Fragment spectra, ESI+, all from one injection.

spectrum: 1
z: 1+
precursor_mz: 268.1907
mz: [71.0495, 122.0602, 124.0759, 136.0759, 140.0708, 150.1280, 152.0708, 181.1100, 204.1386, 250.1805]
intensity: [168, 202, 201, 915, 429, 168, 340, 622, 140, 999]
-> Ion C15H26NO3+, likely [M+H]+ of C15H25NO3; structure open. (p = 0.96). Retention 613 s.
Assigned peaks: 250.1805 C15H24NO2+ (loss of H2O) | 204.1386 C13H18NO+ (loss of C2H8O2) | 181.1100 C10H15NO2+• | 152.0708 C8H10NO2+ (loss of C7H16O) | 150.1280 C10H16N+ (loss of C5H10O3) | 140.0708 C7H10NO2+ (loss of C8H16O) | 136.0759 C8H10NO+ (loss of C7H16O2) | 124.0759 C7H10NO+ (loss of C8H16O2) | 122.0602 C7H8NO+ (loss of C8H18O2) | 71.0495 C4H7O+ (loss of C11H19NO2)

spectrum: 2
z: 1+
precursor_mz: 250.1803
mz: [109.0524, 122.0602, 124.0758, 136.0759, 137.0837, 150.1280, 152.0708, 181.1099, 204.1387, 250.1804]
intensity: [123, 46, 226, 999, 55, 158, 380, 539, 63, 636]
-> Ion formula C15H24NO2+; adduct and structure open. (p = 0.99). Retention 613 s.
Assigned peaks: 250.1804 precursor | 204.1387 C13H18NO+ (loss of C2H6O) | 181.1099 C10H15NO2+• | 152.0708 C8H10NO2+ (loss of C7H14) | 150.1280 C10H16N+ (loss of C5H8O2) | 136.0759 C8H10NO+ (loss of C7H14O) | 124.0758 C7H10NO+ (loss of C8H14O) | 122.0602 C7H8NO+ (loss of C8H16O) | 109.0524 C6H7NO+•

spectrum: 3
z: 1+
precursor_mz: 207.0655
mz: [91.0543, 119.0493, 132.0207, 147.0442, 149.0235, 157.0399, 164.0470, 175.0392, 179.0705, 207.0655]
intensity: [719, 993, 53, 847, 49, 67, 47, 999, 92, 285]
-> Ion formula C11H11O4+; adduct and structure open. Likely class: Cinnamic acids and derivatives. (p = 1.00). Retention 613 s.
Assigned peaks: 207.0655 precursor | 179.0705 C10H11O3+ (loss of CO) | 175.0392 C10H7O3+ (loss of CH4O) | 149.0235 C8H5O3+ (loss of C3H6O) | 147.0442 C9H7O2+ (loss of C2H4O2) | 119.0493 C8H7O+ (loss of C3H4O3) | 91.0543 C7H7+ (loss of C4H4O4)

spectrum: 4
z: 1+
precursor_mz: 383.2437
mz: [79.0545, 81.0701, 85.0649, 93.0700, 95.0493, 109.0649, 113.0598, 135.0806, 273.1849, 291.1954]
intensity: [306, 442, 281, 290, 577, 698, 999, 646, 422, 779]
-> Ion formula C21H35O6+; adduct and structure open. (p = 0.99). Retention 614 s.
Assigned peaks: 291.1954 C18H27O3+ (loss of C3H8O3) | 273.1849 C18H25O2+ (loss of C3H10O4) | 135.0806 C9H11O+ | 113.0598 C6H9O2+ | 109.0649 C7H9O+ | 95.0493 C6H7O+ | 93.0700 C7H9+ | 85.0649 C5H9O+ | 81.0701 C6H9+ | 79.0545 C6H7+

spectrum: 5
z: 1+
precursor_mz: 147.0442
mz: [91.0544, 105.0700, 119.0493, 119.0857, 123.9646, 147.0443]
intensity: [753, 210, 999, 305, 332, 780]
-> Ion formula C9H7O2+; adduct and structure open. (p = 1.00). Retention 614 s.
Assigned peaks: 147.0443 precursor | 119.0493 C8H7O+ (loss of CO) | 91.0544 C7H7+ (loss of C2O2)

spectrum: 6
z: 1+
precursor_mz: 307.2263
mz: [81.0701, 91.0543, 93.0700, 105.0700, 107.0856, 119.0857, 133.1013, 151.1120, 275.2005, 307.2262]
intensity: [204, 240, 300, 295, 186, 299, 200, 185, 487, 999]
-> Ion formula C19H31O3+; adduct and structure open. (p = 1.00). Retention 616 s.
Assigned peaks: 307.2262 precursor | 275.2005 C18H27O2+ (loss of CH4O) | 151.1120 C10H15O+ (loss of C9H16O2) | 133.1013 C10H13+ (loss of C9H18O3) | 119.0857 C9H11+ (loss of C10H20O3) | 107.0856 C8H11+ | 105.0700 C8H9+ | 93.0700 C7H9+ | 91.0543 C7H7+ | 81.0701 C6H9+

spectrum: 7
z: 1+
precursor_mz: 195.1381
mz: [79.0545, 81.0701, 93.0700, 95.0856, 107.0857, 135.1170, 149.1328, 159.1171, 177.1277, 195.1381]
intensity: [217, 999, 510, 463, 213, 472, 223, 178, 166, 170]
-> Ion formula C12H19O2+; adduct and structure open. (p = 1.00). Retention 616 s.
Assigned peaks: 195.1381 precursor | 177.1277 C12H17O+ (loss of H2O) | 159.1171 C12H15+ (loss of 2 H2O) | 149.1328 C11H17+ (loss of CH2O2) | 135.1170 C10H15+ (loss of C2H4O2) | 107.0857 C8H11+ (loss of C4H8O2) | 95.0856 C7H11+ (loss of C5H8O2) | 93.0700 C7H9+ (loss of C5H10O2) | 81.0701 C6H9+ (loss of C6H10O2) | 79.0545 C6H7+ (loss of C6H12O2)

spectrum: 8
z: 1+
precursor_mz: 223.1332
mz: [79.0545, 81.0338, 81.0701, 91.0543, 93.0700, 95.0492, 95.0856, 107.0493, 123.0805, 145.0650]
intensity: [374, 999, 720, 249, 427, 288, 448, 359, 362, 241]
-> Ion formula C13H19O3+; adduct and structure open. (p = 1.00). Retention 617 s.
Assigned peaks: 145.0650 C10H9O+ (loss of C3H10O2) | 123.0805 C8H11O+ (loss of C5H8O2) | 107.0493 C7H7O+ (loss of C6H12O2) | 95.0856 C7H11+ (loss of C6H8O3) | 95.0492 C6H7O+ (loss of C7H12O2) | 93.0700 C7H9+ (loss of C6H10O3) | 91.0543 C7H7+ (loss of C6H12O3) | 81.0701 C6H9+ (loss of C7H10O3) | 81.0338 C5H5O+ (loss of C8H14O2) | 79.0545 C6H7+ (loss of C7H12O3)

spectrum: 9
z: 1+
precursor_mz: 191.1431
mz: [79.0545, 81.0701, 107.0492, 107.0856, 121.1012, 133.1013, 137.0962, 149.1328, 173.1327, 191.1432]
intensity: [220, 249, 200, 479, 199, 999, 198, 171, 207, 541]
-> Ion formula C13H19O+; adduct and structure open. (p = 1.00). Retention 617 s.
Assigned peaks: 191.1432 precursor | 173.1327 C13H17+ (loss of H2O) | 149.1328 C11H17+ (loss of C2H2O) | 137.0962 C9H13O+ (loss of C4H6) | 133.1013 C10H13+ (loss of C3H6O) | 121.1012 C9H13+ (loss of C4H6O) | 107.0856 C8H11+ (loss of C5H8O) | 107.0492 C7H7O+ (loss of C6H12) | 81.0701 C6H9+ (loss of C7H10O) | 79.0545 C6H7+ (loss of C7H12O)

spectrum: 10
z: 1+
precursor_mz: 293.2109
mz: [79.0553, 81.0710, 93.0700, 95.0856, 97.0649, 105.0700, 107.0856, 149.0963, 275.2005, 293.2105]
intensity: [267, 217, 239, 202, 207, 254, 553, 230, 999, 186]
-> Ion formula C18H29O3+; adduct and structure open. Likely class: Fatty Acyls. May be an in-source fragment. (p = 0.99). Retention 617 s.
Assigned peaks: 293.2105 precursor | 275.2005 C18H27O2+ (loss of H2O) | 149.0963 C10H13O+ (loss of C8H16O2) | 107.0856 C8H11+ (loss of C10H18O3) | 105.0700 C8H9+ (loss of C10H20O3) | 97.0649 C6H9O+ (loss of C12H20O2) | 95.0856 C7H11+ (loss of C11H18O3) | 93.0700 C7H9+ | 81.0710 C6H9+ | 79.0553 C6H7+

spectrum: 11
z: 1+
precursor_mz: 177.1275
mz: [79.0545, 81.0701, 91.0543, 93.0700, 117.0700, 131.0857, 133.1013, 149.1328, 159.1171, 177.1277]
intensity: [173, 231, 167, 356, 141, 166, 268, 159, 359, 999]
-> Ion formula C12H17O+; adduct and structure open. (p = 1.00). Retention 617 s.
Assigned peaks: 177.1277 precursor | 159.1171 C12H15+ (loss of H2O) | 149.1328 C11H17+ (loss of CO) | 133.1013 C10H13+ (loss of C2H4O) | 131.0857 C10H11+ (loss of C2H6O) | 117.0700 C9H9+ (loss of C3H8O) | 93.0700 C7H9+ (loss of C5H8O) | 91.0543 C7H7+ (loss of C5H10O) | 81.0701 C6H9+ (loss of C6H8O) | 79.0545 C6H7+ (loss of C6H10O)

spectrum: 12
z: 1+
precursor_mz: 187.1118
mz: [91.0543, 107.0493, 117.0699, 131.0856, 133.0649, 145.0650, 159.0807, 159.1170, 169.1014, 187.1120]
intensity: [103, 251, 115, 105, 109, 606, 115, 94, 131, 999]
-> Ion formula C13H15O+; adduct and structure open. (p = 0.99). Retention 617 s.
Assigned peaks: 187.1120 precursor | 169.1014 C13H13+ (loss of H2O) | 159.1170 C12H15+ (loss of CO) | 159.0807 C11H11O+ (loss of C2H4) | 145.0650 C10H9O+ (loss of C3H6) | 133.0649 C9H9O+ (loss of C4H6) | 131.0856 C10H11+ (loss of C3H4O) | 117.0699 C9H9+ (loss of C4H6O) | 107.0493 C7H7O+ (loss of C6H8) | 91.0543 C7H7+ (loss of C6H8O)

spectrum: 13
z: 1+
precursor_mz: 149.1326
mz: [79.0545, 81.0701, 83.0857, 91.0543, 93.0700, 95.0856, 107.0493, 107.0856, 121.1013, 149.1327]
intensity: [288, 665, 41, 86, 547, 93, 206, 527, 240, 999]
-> Ion formula C11H17+; adduct and structure open. (p = 1.00). Retention 618 s.
Assigned peaks: 149.1327 precursor | 121.1013 C9H13+ (loss of C2H4) | 107.0856 C8H11+ (loss of C3H6) | 95.0856 C7H11+ (loss of C4H6) | 93.0700 C7H9+ (loss of C4H8) | 91.0543 C7H7+ (loss of C4H10) | 83.0857 C6H11+ (loss of C5H6) | 81.0701 C6H9+ (loss of C5H8) | 79.0545 C6H7+ (loss of C5H10)

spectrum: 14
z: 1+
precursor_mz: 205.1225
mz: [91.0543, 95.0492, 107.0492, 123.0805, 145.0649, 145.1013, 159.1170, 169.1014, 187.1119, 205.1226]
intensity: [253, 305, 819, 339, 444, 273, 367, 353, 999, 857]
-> Ion formula C13H17O2+; adduct and structure open. (p = 0.99). Retention 618 s.
Assigned peaks: 205.1226 precursor | 187.1119 C13H15O+ (loss of H2O) | 169.1014 C13H13+ (loss of 2 H2O) | 159.1170 C12H15+ (loss of CH2O2) | 145.1013 C11H13+ (loss of C2H4O2) | 145.0649 C10H9O+ (loss of C3H8O) | 123.0805 C8H11O+ (loss of C5H6O) | 107.0492 C7H7O+ (loss of C6H10O) | 95.0492 C6H7O+ (loss of C7H10O) | 91.0543 C7H7+ (loss of C6H10O2)

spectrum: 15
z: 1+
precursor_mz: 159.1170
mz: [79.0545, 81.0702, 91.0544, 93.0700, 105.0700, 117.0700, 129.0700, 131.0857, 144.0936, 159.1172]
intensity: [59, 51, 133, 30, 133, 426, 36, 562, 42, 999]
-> Ion formula C12H15+; adduct and structure open. (p = 1.00). Retention 618 s.
Assigned peaks: 159.1172 precursor | 131.0857 C10H11+ (loss of C2H4) | 129.0700 C10H9+ (loss of C2H6) | 117.0700 C9H9+ (loss of C3H6) | 105.0700 C8H9+ (loss of C4H6) | 93.0700 C7H9+ (loss of C5H6) | 91.0544 C7H7+ (loss of C5H8) | 81.0702 C6H9+ (loss of C6H6) | 79.0545 C6H7+ (loss of C6H8)

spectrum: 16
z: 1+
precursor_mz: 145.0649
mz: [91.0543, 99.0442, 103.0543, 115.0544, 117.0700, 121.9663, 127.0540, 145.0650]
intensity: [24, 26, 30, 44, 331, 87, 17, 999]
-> Ion formula C10H9O+; adduct and structure open. (p = 1.00) Possibly an in-source product of scan 12. Retention 618 s.
Assigned peaks: 145.0650 precursor | 127.0540 C10H7+ (loss of H2O) | 117.0700 C9H9+ (loss of CO) | 115.0544 C9H7+ (loss of CH2O) | 103.0543 C8H7+ (loss of C2H2O) | 91.0543 C7H7+ (loss of C3H2O)

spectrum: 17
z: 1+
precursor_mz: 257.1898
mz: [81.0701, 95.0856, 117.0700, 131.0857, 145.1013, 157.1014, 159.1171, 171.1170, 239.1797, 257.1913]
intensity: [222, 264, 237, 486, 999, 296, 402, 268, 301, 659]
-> Ion formula C18H25O+; adduct and structure open. (p = 1.00). Retention 618 s.
Assigned peaks: 257.1913 precursor | 239.1797 C18H23+ (loss of H2O) | 171.1170 C13H15+ (loss of C5H10O) | 159.1171 C12H15+ (loss of C6H10O) | 157.1014 C12H13+ (loss of C6H12O) | 145.1013 C11H13+ (loss of C7H12O) | 131.0857 C10H11+ (loss of C8H14O) | 117.0700 C9H9+ (loss of C9H16O) | 95.0856 C7H11+ (loss of C11H14O) | 81.0701 C6H9+ (loss of C12H16O)

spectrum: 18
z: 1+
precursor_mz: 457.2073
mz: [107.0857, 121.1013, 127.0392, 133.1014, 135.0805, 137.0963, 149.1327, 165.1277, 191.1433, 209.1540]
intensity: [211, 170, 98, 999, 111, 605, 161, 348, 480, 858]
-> Ion C22H33O10+, likely [M+H]+ of C22H32O10; structure open. (p = 0.95). Retention 619 s.
Assigned peaks: 209.1540 C13H21O2+ | 191.1433 C13H19O+ | 165.1277 C11H17O+ | 149.1327 C11H17+ | 137.0963 C9H13O+ | 135.0805 C9H11O+ | 133.1014 C10H13+ | 127.0392 C6H7O3+ | 121.1013 C9H13+ | 107.0857 C8H11+
Ranked candidates for C22H32O10 [M+H]+: CC1=CC(=O)CC(C)(C)C1C=CC(C)OC1OC(COC(=O)CC(=O)O)C(O)C(O)C1O (in silico) (19%) | something else (81%)

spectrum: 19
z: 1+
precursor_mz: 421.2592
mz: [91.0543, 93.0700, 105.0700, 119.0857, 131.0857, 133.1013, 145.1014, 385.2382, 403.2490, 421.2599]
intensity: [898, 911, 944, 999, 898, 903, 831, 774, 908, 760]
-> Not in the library, but it fragments like Bufalin (CC12CCC(O)CC1CCC1C2CCC2(C)C(c3ccc(=O)oc3)CCC12O) offset by +34.0055 = +H2O2. Ion C24H37O6+, neutral C24H36O6. Suggests two hydroxyls across a double bond. The link is tentative. Retention 621 s.
Assigned peaks: 421.2599 precursor | 403.2490 C24H35O5+ (loss of H2O) | 385.2382 C24H33O4+ (loss of 2 H2O) | 145.1014 C11H13+ | 133.1013 C10H13+ | 131.0857 C10H11+ | 119.0857 C9H11+ | 105.0700 C8H9+ | 93.0700 C7H9+ | 91.0543 C7H7+

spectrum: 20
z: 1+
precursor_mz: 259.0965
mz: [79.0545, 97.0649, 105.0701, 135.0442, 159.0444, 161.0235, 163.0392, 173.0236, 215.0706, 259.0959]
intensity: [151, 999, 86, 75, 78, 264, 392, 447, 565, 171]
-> Ion formula C15H15O4+; adduct and structure open. (p = 0.99). Retention 622 s.
Assigned peaks: 259.0959 precursor | 215.0706 C13H11O3+ (loss of C2H4O) | 163.0392 C9H7O3+ (loss of C6H8O) | 161.0235 C9H5O3+ (loss of C6H10O) | 159.0444 C10H7O2+ (loss of C5H8O2) | 135.0442 C8H7O2+ (loss of C7H8O2) | 105.0701 C8H9+ (loss of C7H6O4) | 97.0649 C6H9O+ (loss of C9H6O3) | 79.0545 C6H7+ (loss of C9H8O4)

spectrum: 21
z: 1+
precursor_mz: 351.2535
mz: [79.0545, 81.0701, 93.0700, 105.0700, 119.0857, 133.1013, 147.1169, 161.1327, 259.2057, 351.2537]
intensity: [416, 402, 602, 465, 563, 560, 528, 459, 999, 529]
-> Ion formula C21H35O4+; adduct and structure open. (p = 1.00). Retention 622 s.
Assigned peaks: 351.2537 precursor | 259.2057 C18H27O+ (loss of C3H8O3) | 161.1327 C12H17+ (loss of C9H18O4) | 147.1169 C11H15+ | 133.1013 C10H13+ | 119.0857 C9H11+ | 105.0700 C8H9+ | 93.0700 C7H9+ | 81.0701 C6H9+ | 79.0545 C6H7+

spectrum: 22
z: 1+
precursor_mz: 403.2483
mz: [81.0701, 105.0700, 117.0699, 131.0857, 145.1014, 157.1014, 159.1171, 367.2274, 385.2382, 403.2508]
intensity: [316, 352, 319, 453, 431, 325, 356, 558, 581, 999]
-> Ion formula C24H35O5+; adduct and structure open. (p = 1.00). Retention 622 s.
Assigned peaks: 403.2508 precursor | 385.2382 C24H33O4+ (loss of H2O) | 367.2274 C24H31O3+ (loss of 2 H2O) | 159.1171 C12H15+ | 157.1014 C12H13+ | 145.1014 C11H13+ | 131.0857 C10H11+ | 117.0699 C9H9+ | 105.0700 C8H9+ | 81.0701 C6H9+

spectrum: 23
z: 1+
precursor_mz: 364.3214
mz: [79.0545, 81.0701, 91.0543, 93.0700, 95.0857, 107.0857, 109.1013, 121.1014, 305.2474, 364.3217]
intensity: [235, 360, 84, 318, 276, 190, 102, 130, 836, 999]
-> Ion C23H42NO2+, likely [M]+ of C23H42NO2; structure open. Likely class: Organonitrogen compounds. (p = 0.88). Retention 622 s.
Assigned peaks: 364.3217 precursor | 305.2474 C20H33O2+ (loss of C3H9N) | 121.1014 C9H13+ | 109.1013 C8H13+ | 107.0857 C8H11+ | 95.0857 C7H11+ | 93.0700 C7H9+ | 91.0543 C7H7+ | 81.0701 C6H9+ | 79.0545 C6H7+

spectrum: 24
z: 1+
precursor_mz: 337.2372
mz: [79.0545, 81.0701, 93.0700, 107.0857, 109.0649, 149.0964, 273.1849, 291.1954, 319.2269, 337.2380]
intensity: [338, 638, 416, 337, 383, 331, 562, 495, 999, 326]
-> Ion formula C20H33O4+; adduct and structure open. (p = 1.00). Retention 624 s.
Assigned peaks: 337.2380 precursor | 319.2269 C20H31O3+ (loss of H2O) | 291.1954 C18H27O3+ (loss of C2H6O) | 273.1849 C18H25O2+ (loss of C2H8O2) | 149.0964 C10H13O+ (loss of C10H20O3) | 109.0649 C7H9O+ | 107.0857 C8H11+ | 93.0700 C7H9+ | 81.0701 C6H9+ | 79.0545 C6H7+

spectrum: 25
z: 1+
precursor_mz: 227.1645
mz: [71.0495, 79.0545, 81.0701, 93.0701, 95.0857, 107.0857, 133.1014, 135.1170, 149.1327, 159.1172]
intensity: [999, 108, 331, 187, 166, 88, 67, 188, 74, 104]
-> Ion formula C13H23O3+; adduct and structure open. (p = 1.00). Retention 625 s.
Assigned peaks: 159.1172 C12H15+ (loss of CH8O3) | 149.1327 C11H17+ (loss of C2H6O3) | 135.1170 C10H15+ (loss of C3H8O3) | 133.1014 C10H13+ (loss of C3H10O3) | 107.0857 C8H11+ (loss of C5H12O3) | 95.0857 C7H11+ (loss of C6H12O3) | 93.0701 C7H9+ (loss of C6H14O3) | 81.0701 C6H9+ (loss of C7H14O3) | 79.0545 C6H7+ (loss of C7H16O3) | 71.0495 C4H7O+ (loss of C9H16O2)

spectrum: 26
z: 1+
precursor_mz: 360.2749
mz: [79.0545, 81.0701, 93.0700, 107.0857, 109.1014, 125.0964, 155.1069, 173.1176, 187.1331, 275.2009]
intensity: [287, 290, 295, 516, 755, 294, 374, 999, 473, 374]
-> Ion C19H38NO5+, likely [M+NH4]+ of C19H34O5; structure open. (p = 0.98). Retention 627 s.
Assigned peaks: 275.2009 C18H27O2+ (loss of CH11NO3) | 187.1331 C10H19O3+ (loss of C9H19NO2) | 173.1176 C9H17O3+ (loss of C10H21NO2) | 155.1069 C9H15O2+ | 125.0964 C8H13O+ | 109.1014 C8H13+ | 107.0857 C8H11+ | 93.0700 C7H9+ | 81.0701 C6H9+ | 79.0545 C6H7+

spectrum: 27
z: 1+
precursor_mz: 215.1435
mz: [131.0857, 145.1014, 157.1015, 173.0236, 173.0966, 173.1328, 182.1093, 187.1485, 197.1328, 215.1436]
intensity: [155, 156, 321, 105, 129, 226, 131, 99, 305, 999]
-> Ion formula C15H19O+; adduct and structure open. (p = 1.00). Retention 627 s.
Assigned peaks: 215.1436 precursor | 197.1328 C15H17+ (loss of H2O) | 187.1485 C14H19+ (loss of CO) | 182.1093 C14H14+• | 173.1328 C13H17+ (loss of C2H2O) | 173.0966 C12H13O+ (loss of C3H6) | 157.1015 C12H13+ (loss of C3H6O) | 145.1014 C11H13+ (loss of C4H6O) | 131.0857 C10H11+ (loss of C5H8O)

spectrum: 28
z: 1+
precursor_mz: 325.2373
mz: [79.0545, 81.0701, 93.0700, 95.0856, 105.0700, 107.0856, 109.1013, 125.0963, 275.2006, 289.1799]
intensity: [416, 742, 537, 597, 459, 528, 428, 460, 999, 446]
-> Ion C19H33O4+, likely [M+H]+ of C19H32O4; structure open. (p = 0.80). Retention 627 s.
Assigned peaks: 275.2006 C18H27O2+ (loss of CH6O2) | 125.0963 C8H13O+ | 109.1013 C8H13+ | 107.0856 C8H11+ | 105.0700 C8H9+ | 95.0856 C7H11+ | 93.0700 C7H9+ | 81.0701 C6H9+ | 79.0545 C6H7+

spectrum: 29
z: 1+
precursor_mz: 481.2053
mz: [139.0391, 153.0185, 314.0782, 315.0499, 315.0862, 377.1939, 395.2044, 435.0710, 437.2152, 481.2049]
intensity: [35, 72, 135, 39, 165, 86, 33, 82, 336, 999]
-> Ion C22H34NaO10+, likely [M+Na]+ of C22H34O10; structure open. (p = 0.97). Retention 629 s.
Assigned peaks: 481.2049 precursor | 437.2152 C21H34NaO8+ (loss of CO2) | 395.2044 C19H32NaO7+ (loss of C3H2O3) | 377.1939 C19H30NaO6+ (loss of C3H4O4) | 153.0185 C7H5O4+ | 139.0391 C7H7O3+
Ranked candidates for C22H34O10 [M+Na]+: CC1=CC(=O)CC(C)(C)C1CCC(C)OC1OC(COC(=O)CC(=O)O)C(O)C(O)C1O (13%) | something else (87%)

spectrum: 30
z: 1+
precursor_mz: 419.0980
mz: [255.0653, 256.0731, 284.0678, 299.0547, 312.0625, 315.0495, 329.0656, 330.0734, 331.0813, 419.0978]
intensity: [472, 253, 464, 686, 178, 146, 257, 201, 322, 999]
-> Ion formula C20H19O10+; adduct and structure open. (p = 0.95). Retention 632 s.
Assigned peaks: 419.0978 precursor | 331.0813 C17H15O7+ (loss of C3H4O3) | 330.0734 C17H14O7+• | 329.0656 C17H13O7+ (loss of C3H6O3) | 315.0495 C16H11O7+ (loss of C4H8O3) | 312.0625 C17H12O6+• | 299.0547 C16H11O6+ (loss of C4H8O4) | 284.0678 C16H12O5+• | 256.0731 C15H12O4+• | 255.0653 C15H11O4+ (loss of C5H8O6)

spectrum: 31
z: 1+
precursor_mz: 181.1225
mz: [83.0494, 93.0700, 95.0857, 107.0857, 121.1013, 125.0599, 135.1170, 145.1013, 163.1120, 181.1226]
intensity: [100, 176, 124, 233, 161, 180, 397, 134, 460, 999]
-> C11H16O2, seen as [M+H]+. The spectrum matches Dihydroactinidiolide, CC1(C)CCCC2(C)OC(=O)C=C12 (MSI level 2). Retention 634 s.
Assigned peaks: 181.1226 precursor | 163.1120 C11H15O+ (loss of H2O) | 145.1013 C11H13+ (loss of 2 H2O) | 135.1170 C10H15+ (loss of CH2O2) | 125.0599 C7H9O2+ (loss of C4H8) | 121.1013 C9H13+ (loss of C2H4O2) | 107.0857 C8H11+ (loss of C3H6O2) | 95.0857 C7H11+ (loss of C4H6O2) | 93.0700 C7H9+ (loss of C4H8O2)

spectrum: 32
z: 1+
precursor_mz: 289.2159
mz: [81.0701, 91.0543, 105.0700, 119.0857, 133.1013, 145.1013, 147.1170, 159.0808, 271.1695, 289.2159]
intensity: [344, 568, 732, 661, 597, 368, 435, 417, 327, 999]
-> Ion formula C19H29O2+; adduct and structure open. (p = 1.00). Retention 634 s.
Assigned peaks: 289.2159 precursor | 159.0808 C11H11O+ (loss of C8H18O) | 147.1170 C11H15+ (loss of C8H14O2) | 145.1013 C11H13+ (loss of C8H16O2) | 133.1013 C10H13+ (loss of C9H16O2) | 119.0857 C9H11+ (loss of C10H18O2) | 105.0700 C8H9+ (loss of C11H20O2) | 91.0543 C7H7+ (loss of C12H22O2) | 81.0701 C6H9+

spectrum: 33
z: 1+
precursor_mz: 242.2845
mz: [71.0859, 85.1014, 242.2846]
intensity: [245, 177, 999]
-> Ion formula C16H36N+; adduct and structure open. (p = 1.00). Retention 636 s.
Assigned peaks: 242.2846 precursor | 85.1014 C6H13+ (loss of C10H23N) | 71.0859 C5H11+ (loss of C11H25N)

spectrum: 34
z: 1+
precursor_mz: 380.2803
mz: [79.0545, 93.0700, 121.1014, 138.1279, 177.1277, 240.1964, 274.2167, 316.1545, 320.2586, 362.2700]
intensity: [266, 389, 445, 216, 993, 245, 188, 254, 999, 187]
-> Ion formula C22H38NO4+; adduct and structure open. (p = 0.98). Retention 638 s.
Assigned peaks: 362.2700 C22H36NO3+ (loss of H2O) | 320.2586 C20H34NO2+ (loss of C2H4O2) | 274.2167 C18H28NO+ (loss of C4H10O3) | 240.1964 C14H26NO2+ (loss of C8H12O2) | 177.1277 C12H17O+ | 138.1279 C9H16N+ | 121.1014 C9H13+ | 93.0700 C7H9+ | 79.0545 C6H7+

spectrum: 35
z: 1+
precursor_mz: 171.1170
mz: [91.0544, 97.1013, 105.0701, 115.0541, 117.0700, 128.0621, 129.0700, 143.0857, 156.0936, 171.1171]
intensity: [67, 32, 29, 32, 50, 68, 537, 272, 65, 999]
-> Ion formula C13H15+; adduct and structure open. (p = 0.99). Retention 639 s.
Assigned peaks: 171.1171 precursor | 156.0936 C12H12+• | 143.0857 C11H11+ (loss of C2H4) | 129.0700 C10H9+ (loss of C3H6) | 128.0621 C10H8+• | 117.0700 C9H9+ (loss of C4H6) | 115.0541 C9H7+ (loss of C4H8) | 105.0701 C8H9+ (loss of C5H6) | 91.0544 C7H7+ (loss of C6H8)

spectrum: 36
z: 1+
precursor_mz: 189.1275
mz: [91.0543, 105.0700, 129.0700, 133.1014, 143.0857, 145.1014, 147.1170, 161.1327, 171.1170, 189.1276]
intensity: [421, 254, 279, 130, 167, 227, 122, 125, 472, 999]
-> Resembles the [M+H-2H2O]+ spectrum of Dihydrojasmonic Acid (CCCCCC1C(=O)CCC1CC(=O)O, m/z 177.1274); the precursor differs by +C. That gives C13H17O+. The link is tentative. Retention 639 s.
Assigned peaks: 189.1276 precursor | 171.1170 C13H15+ (loss of H2O) | 161.1327 C12H17+ (loss of CO) | 147.1170 C11H15+ (loss of C2H2O) | 145.1014 C11H13+ (loss of C2H4O) | 143.0857 C11H11+ (loss of C2H6O) | 133.1014 C10H13+ (loss of C3H4O) | 129.0700 C10H9+ (loss of C3H8O) | 105.0700 C8H9+ (loss of C5H8O) | 91.0543 C7H7+ (loss of C6H10O)

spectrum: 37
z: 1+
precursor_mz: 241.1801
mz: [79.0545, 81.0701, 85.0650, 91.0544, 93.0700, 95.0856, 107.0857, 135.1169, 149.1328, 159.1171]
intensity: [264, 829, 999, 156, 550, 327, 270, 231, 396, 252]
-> Ion formula C14H25O3+; adduct and structure open. (p = 0.98). Retention 639 s.
Assigned peaks: 159.1171 C12H15+ (loss of C2H10O3) | 149.1328 C11H17+ (loss of C3H8O3) | 135.1169 C10H15+ (loss of C4H10O3) | 107.0857 C8H11+ (loss of C6H14O3) | 95.0856 C7H11+ (loss of C7H14O3) | 93.0700 C7H9+ (loss of C7H16O3) | 91.0544 C7H7+ (loss of C7H18O3) | 85.0650 C5H9O+ (loss of C9H16O2) | 81.0701 C6H9+ (loss of C8H16O3) | 79.0545 C6H7+ (loss of C8H18O3)

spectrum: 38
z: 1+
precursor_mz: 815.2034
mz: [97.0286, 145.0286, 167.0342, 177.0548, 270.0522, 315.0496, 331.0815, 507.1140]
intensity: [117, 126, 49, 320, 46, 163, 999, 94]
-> [M+H]+ of C38H38O20; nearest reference COc1cc(-c2cc(=O)c3c(O)cc(OC4OC(C(=O)O)C(O)C(O)C4OC4OC(COC(=O)C=Cc5ccc(O)cc5)C(O)C(O)C4O)cc3o2)cc(OC)c1O, or a close isomer. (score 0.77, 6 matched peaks). Retention 640 s.
Assigned peaks: 507.1140 C23H23O13+ | 331.0815 C17H15O7+ | 315.0496 C16H11O7+ | 177.0548 C10H9O3+

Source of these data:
Organism listed for the study: Solanum lycopersicum
MS platform: Q Exactive
Preparation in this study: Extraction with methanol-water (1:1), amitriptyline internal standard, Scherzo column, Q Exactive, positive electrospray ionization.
Extract: methanol-water (1:1)
Material: soil
Method: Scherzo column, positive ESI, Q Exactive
Data set: Tomato Endophyte Positive Mode
